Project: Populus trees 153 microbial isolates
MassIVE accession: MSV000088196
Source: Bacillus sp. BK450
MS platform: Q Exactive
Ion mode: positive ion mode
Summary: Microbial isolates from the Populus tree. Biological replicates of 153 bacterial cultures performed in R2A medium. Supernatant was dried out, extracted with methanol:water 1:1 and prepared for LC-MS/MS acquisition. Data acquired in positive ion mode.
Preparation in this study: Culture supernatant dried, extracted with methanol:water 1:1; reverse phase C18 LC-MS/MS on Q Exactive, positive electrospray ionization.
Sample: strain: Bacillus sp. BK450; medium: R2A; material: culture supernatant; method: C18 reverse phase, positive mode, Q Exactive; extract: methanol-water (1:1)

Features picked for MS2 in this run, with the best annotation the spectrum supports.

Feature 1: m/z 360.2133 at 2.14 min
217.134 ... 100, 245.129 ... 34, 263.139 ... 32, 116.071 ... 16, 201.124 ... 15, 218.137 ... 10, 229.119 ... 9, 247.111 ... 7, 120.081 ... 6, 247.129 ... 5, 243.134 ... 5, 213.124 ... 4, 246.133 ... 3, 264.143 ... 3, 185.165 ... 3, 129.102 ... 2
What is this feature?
Peaks explained: 263.139 C14H19N2O3+, 245.129 C14H17N2O2+, 229.119 C10H17N2O4+, 217.134 C13H17N2O+, 201.124 C9H17N2O3+, 116.071 C5H10NO2+. Likely formula C16H29N3O6 ([M+H]+, ion C16H30N3O6+).

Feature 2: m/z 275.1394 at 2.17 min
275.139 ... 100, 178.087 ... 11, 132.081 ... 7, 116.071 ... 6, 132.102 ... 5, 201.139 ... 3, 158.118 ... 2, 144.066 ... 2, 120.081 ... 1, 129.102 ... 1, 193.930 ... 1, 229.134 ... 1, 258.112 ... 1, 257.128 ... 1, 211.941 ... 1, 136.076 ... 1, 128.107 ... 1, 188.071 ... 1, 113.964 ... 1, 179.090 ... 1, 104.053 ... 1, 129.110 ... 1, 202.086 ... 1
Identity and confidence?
Likely formula C15H18N2O3 ([M+H]+, ion C15H19N2O3+).
Structure candidates for C15H18N2O3 [M+H]+, most likely first: O=C(O)C1CCCN1C(=O)C1Cc2ccccc2CN1, p=0.12 | O=C(O)C1Cc2ccccc2CN1C(=O)C1CCCN1, p=0.06 | other, p=0.82

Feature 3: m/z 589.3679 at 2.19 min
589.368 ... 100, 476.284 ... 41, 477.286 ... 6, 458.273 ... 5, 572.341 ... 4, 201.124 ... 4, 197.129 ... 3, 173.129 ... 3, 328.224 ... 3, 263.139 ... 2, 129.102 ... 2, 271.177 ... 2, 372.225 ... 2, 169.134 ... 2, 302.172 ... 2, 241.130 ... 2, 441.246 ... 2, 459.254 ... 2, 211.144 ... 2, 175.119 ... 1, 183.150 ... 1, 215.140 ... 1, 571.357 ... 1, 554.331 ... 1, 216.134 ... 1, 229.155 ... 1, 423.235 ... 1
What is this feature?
Likely formula C25H48N8O8 ([M+H]+, ion C25H49N8O8+).

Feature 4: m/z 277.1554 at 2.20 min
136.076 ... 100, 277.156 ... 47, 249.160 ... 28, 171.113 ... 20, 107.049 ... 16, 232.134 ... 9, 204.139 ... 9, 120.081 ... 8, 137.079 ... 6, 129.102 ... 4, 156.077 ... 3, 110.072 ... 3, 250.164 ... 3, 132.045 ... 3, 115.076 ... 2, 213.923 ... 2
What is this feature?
Ion formula C15H21N2O3+; adduct and structure open.

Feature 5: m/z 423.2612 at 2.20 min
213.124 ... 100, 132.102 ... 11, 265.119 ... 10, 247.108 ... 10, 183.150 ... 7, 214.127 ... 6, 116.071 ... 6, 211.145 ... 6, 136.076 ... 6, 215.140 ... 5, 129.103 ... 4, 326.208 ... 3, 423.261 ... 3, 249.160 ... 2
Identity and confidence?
Fragments: 265.119 C13H17N2O4+, 247.108 C13H15N2O3+, 213.124 C10H17N2O3+, 183.150 C10H19N2O+, 132.102 C6H14NO2+, 116.071 C5H10NO2+. Likely formula C21H34N4O5 ([M+H]+, ion C21H35N4O5+).

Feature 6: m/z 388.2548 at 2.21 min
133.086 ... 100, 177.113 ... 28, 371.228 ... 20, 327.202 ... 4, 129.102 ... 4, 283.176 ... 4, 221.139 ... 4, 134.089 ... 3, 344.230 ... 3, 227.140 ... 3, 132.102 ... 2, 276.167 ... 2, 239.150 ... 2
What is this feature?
Peaks explained: 371.228 C16H35O9+, 177.113 C8H17O4+, 133.086 C6H13O3+. [M+NH4]+ of C16H34O9: Octaethylene glycol, OCCOCCOCCOCCOCCOCCOCCOCCO.
Structure candidates for C16H34O9 [M+NH4]+, most likely first: Octaethylene glycol, OCCOCCOCCOCCOCCOCCOCCOCCO, p=0.91 | other, p=0.09

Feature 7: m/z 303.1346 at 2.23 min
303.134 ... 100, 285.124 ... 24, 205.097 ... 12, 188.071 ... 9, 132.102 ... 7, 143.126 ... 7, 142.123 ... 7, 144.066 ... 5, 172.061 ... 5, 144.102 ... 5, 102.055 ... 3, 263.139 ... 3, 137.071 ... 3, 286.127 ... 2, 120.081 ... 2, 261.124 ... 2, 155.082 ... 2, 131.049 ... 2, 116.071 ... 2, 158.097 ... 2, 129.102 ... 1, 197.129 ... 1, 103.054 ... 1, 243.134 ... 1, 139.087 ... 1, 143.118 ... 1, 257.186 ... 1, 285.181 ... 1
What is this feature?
Fragments: 285.124 C16H17N2O3+, 205.097 C11H13N2O2+, 188.071 C11H10NO2+, 132.102 C6H14NO2+. Formula C16H18N2O4 ([M+H]+), rings plus double bonds: 9. No structure assigned.

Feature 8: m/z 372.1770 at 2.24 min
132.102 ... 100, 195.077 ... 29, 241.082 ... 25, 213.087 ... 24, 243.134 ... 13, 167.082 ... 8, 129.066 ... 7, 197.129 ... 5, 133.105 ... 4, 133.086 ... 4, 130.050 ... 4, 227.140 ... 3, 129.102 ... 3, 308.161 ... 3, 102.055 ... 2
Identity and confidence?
Fragments: 243.134 C11H19N2O4+, 241.082 C10H13N2O5+, 213.087 C9H13N2O4+, 195.077 C9H11N2O3+, 167.082 C8H11N2O2+, 132.102 C6H14NO2+. Likely formula C16H25N3O7 ([M+H]+, ion C16H26N3O7+).
Structure candidates, most likely first: Glu-Glu-Ile, CCC(C)C(NC(=O)C(CCC(=O)O)NC(=O)C(N)CCC(=O)O)C(=O)O as [M+H-H2O]+, p=0.05 | Glu-Glu-Leu, CC(C)CC(NC(=O)C(CCC(=O)O)NC(=O)C(N)CCC(=O)O)C(=O)O as [M+H-H2O]+, p=0.04 | CCC(C)C(NC(=O)C(CCC(=O)O)NC(=O)C1CCC(=O)N1)C(=O)O as [M+H]+ (in silico), p=0.04 | other, p=0.87

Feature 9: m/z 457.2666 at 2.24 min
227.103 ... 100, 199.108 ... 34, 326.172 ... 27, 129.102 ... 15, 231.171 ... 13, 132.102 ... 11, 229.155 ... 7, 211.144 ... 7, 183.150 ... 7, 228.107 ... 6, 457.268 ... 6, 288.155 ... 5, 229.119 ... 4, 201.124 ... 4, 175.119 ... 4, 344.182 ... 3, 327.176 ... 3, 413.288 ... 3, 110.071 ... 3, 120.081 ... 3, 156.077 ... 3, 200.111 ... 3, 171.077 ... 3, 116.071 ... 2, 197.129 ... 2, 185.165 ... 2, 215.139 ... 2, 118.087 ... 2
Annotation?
Likely formula C21H36N4O7 ([M+H]+, ion C21H37N4O7+).

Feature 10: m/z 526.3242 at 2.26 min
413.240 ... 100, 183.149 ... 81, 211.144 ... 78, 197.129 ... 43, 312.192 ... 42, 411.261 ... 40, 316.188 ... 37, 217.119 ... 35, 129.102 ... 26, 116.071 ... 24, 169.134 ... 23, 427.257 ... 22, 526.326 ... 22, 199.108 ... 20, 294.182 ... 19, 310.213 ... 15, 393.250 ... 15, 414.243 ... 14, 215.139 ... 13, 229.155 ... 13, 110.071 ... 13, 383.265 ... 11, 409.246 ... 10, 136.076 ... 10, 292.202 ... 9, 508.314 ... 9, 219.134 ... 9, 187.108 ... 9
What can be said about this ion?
Likely formula C25H43N5O7 ([M+H]+, ion C25H44N5O7+).

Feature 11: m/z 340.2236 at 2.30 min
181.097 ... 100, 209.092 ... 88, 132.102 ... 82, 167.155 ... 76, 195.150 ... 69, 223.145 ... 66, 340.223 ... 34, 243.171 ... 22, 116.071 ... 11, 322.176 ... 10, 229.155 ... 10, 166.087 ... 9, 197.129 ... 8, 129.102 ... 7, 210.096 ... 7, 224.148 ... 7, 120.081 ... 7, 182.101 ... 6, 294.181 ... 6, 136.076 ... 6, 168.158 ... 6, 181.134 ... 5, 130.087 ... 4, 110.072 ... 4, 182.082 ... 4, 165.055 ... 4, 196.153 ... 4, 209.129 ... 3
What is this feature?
Fragment formulas: 209.092 C10H13N2O3+, 181.097 C9H13N2O2+, 132.102 C6H14NO2+. Likely formula C17H29N3O4 ([M+H]+, ion C17H30N3O4+).

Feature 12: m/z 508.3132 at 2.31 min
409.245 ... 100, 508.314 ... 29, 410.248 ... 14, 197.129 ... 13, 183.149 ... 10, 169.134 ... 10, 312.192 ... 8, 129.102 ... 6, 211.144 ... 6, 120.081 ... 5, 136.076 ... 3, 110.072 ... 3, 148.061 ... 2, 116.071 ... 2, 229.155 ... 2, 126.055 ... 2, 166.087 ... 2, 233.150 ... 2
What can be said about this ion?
Fragment formulas: 409.245 C20H33N4O5+, 197.129 C10H17N2O2+. Likely formula C25H41N5O6 ([M+H]+, ion C25H42N5O6+).

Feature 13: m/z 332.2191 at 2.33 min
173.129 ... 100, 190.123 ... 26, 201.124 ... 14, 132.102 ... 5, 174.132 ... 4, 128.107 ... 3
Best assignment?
Main product ions: 201.124 C9H17N2O3+, 190.123 C12H16NO+, 173.129 C8H17N2O2+. Likely formula C15H29N3O5 ([M+H]+, ion C15H30N3O5+).
Structure candidates for C15H29N3O5 [M+H]+, most likely first: Ser-Leu-Leu, CC(C)CC(NC(=O)C(CC(C)C)NC(=O)C(N)CO)C(=O)O, p=0.23 | Ser-Leu-Ile, CCC(C)C(NC(=O)C(CC(C)C)NC(=O)C(N)CO)C(=O)O, p=0.09 | Ser-Ile-Leu, CCC(C)C(NC(=O)C(N)CO)C(=O)NC(CC(C)C)C(=O)O, p=0.07 | Ser-Ile-Ile, CCC(C)C(NC(=O)C(NC(=O)C(N)CO)C(C)CC)C(=O)O, p=0.05 | other, p=0.56

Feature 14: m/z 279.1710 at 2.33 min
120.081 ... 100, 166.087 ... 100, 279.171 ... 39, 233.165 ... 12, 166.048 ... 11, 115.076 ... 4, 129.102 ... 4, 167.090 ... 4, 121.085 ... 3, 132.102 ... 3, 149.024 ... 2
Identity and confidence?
Fragment formulas: 233.165 C14H21N2O+, 166.087 C9H12NO2+, 120.081 C8H10N+, 115.076 C6H11O2+. Ion formula C15H23N2O3+; adduct and structure open. Class: Carboxylic acids and derivatives. Possibly formed in the source.

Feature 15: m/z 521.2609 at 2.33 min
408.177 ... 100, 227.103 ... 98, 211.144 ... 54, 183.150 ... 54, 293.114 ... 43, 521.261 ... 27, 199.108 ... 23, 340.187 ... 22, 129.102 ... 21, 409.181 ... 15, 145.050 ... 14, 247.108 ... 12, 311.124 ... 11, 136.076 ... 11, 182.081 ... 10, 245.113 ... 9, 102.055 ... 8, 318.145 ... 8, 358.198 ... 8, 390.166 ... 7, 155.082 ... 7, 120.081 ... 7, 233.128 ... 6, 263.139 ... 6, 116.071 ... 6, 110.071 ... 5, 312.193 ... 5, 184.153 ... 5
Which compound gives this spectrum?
Main product ions: 408.177 C19H26N3O7+, 227.103 C10H15N2O4+. Likely formula C25H36N4O8 ([M+H]+, ion C25H37N4O8+). Class: Polypeptides.

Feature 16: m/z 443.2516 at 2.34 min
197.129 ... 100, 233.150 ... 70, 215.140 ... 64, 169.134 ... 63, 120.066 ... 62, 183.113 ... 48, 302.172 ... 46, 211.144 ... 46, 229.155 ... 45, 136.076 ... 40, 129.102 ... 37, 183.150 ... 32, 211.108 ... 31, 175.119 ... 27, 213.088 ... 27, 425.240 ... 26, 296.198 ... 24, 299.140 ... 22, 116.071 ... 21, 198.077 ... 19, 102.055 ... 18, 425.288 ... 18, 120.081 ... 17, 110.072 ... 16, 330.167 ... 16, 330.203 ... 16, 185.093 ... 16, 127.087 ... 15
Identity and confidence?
Likely formula C20H34N4O7 ([M+H]+, ion C20H35N4O7+).

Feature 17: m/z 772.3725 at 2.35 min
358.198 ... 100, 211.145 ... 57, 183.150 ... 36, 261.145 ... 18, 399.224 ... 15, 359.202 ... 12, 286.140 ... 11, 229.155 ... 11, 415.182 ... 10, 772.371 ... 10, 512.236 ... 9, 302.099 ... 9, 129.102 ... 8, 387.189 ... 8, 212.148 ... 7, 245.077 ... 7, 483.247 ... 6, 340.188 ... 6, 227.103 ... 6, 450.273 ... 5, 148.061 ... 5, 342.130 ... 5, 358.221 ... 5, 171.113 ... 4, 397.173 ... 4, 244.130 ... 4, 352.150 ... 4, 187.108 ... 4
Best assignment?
Fragment formulas: 302.099 C11H16N3O7+, 286.140 C12H20N3O5+, 261.145 C11H21N2O5+, 229.155 C11H21N2O3+, 211.145 C11H19N2O2+, 183.150 C10H19N2O+. Likely formula C33H53N7O14 ([M+H]+, ion C33H54N7O14+).

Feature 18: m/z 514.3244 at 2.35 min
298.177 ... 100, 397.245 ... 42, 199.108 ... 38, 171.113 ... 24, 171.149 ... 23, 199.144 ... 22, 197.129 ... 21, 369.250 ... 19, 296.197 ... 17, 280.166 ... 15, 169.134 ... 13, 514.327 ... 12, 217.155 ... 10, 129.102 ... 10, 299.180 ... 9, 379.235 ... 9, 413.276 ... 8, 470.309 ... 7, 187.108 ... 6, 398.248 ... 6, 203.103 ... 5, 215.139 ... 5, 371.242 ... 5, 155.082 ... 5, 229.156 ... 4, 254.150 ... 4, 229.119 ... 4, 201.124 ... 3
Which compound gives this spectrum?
Likely formula C24H43N5O7 ([M+H]+, ion C24H44N5O7+).
Structure candidates for C24H43N5O7 [M+H]+, most likely first: CC(C)C(NC(=O)C(NC(=O)C(NC(=O)C1CCCN1C(=O)C(N)C(C)O)C(C)C)C(C)C)C(=O)O (in silico), p=0.11 | other, p=0.89

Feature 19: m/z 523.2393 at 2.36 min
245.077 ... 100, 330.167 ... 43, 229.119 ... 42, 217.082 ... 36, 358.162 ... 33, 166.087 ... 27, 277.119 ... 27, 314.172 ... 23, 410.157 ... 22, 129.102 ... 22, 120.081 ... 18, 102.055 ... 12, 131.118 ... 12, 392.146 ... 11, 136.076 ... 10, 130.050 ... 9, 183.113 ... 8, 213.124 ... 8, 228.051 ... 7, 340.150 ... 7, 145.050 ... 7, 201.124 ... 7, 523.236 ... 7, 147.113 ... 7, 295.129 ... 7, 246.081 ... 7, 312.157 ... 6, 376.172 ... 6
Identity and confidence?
Peaks explained: 330.167 C14H24N3O6+, 245.077 C9H13N2O6+, 229.119 C10H17N2O4+. Likely formula C24H34N4O9 ([M+H]+, ion C24H35N4O9+).

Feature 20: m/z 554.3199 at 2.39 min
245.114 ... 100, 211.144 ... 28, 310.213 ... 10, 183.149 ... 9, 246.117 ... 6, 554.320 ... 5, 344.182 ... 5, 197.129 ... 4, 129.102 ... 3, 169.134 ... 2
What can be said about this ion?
Assigned ions: 245.114 C10H17N2O5+, 211.144 C11H19N2O2+. Likely formula C26H43N5O8 ([M+H]+, ion C26H44N5O8+).
Structure candidates for C26H43N5O8 [M+H]+, most likely first: CC(C)CC(N)C(=O)N1CCCC1C(=O)NC(C(=O)N1CCCC1C(=O)NC(CCC(=O)O)C(=O)O)C(C)C (in silico), p=0.09 | CCC(C)C(N)C(=O)N1CCCC1C(=O)NC(C(=O)N1CCCC1C(=O)NC(CCC(=O)O)C(=O)O)C(C)C (in silico), p=0.03 | other, p=0.88

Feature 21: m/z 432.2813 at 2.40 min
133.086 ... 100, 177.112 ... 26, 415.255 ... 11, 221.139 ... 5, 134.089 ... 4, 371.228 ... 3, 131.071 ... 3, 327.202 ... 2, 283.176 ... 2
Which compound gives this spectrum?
Fragment formulas: 177.112 C8H17O4+, 133.086 C6H13O3+. [M+NH4]+ of C18H38O10: Nonaethylene glycol, OCCOCCOCCOCCOCCOCCOCCOCCOCCO. Class: Organooxygen compounds.
Structure candidates for C18H38O10 [M+NH4]+, most likely first: Nonaethylene glycol, OCCOCCOCCOCCOCCOCCOCCOCCOCCO, p=0.92 | other, p=0.08

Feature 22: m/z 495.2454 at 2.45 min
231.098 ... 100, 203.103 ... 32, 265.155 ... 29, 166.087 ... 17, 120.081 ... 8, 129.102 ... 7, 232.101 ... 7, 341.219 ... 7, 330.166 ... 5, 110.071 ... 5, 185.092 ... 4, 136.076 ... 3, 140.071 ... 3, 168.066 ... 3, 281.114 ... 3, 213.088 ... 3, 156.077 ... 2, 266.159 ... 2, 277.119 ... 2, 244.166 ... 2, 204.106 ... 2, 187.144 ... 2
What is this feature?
Likely formula C23H34N4O8 ([M+H]+, ion C23H35N4O8+).
Structure candidates for C23H34N4O8 [M+H]+, most likely first: CC(C)C(NC(=O)C(CCC(=O)O)NC(=O)C(N)C(C)O)C(=O)NC(Cc1ccccc1)C(=O)O (in silico), p=0.17 | other, p=0.83
